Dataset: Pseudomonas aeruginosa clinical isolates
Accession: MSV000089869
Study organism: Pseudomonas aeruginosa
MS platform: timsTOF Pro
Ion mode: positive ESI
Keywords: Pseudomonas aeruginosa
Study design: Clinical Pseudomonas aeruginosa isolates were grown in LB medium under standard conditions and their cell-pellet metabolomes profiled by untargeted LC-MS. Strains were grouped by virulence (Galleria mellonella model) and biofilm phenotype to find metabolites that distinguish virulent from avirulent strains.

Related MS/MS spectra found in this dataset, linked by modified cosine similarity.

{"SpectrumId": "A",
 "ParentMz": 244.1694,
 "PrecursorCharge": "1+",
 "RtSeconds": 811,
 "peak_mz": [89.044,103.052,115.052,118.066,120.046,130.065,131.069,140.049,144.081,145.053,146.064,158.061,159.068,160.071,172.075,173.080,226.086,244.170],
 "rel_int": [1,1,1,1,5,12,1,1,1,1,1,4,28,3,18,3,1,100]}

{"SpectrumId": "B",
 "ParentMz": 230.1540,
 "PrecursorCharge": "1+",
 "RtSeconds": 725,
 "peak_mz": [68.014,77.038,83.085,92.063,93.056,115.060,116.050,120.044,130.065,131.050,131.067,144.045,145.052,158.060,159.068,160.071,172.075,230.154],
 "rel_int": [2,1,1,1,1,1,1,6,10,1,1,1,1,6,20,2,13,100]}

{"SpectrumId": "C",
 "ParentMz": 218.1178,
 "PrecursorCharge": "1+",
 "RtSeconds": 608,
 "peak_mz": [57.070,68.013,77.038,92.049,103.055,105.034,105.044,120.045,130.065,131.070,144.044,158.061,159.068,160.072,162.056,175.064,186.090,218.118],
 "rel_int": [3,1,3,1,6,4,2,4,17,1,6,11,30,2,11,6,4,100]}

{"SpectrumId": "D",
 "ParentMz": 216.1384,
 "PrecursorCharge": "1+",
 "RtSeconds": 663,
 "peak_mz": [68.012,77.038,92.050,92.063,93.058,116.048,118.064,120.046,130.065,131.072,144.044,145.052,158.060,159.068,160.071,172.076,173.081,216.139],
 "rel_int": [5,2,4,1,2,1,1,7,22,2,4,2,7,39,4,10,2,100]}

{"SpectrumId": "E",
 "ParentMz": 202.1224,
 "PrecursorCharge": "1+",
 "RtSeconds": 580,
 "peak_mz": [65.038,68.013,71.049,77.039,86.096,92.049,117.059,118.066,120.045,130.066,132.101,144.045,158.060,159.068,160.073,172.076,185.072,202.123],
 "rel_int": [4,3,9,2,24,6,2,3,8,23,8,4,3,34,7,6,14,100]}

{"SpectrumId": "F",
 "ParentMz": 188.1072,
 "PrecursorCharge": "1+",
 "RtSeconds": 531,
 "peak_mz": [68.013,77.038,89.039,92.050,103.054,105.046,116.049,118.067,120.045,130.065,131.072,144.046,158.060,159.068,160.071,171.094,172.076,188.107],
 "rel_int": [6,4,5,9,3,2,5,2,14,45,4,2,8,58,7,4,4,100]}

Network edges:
A = B +CH2 (14.015)
A = D +C2H4 (28.031)
D = F +C2H4 (28.031)
C = D +O -CH2 (1.979)
D = E +CH2 (14.016)

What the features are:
A: C16H21NO, seen as [M+H]+; assigned to HHQ, CCCCCCCc1cc(=O)c2ccccc2[nH]1.
B: Likely formula C15H19NO ([M+H]+, ion C15H20NO+).
D: Likely formula C14H17NO ([M+H]+, ion C14H18NO+).
F: Composition C12H14NO+; not identified further.
C: Likely formula C13H15NO2 ([M+H]+, ion C13H16NO2+). Estimated probability 0.99.
E: Likely formula C13H15NO ([M+H]+, ion C13H16NO+).
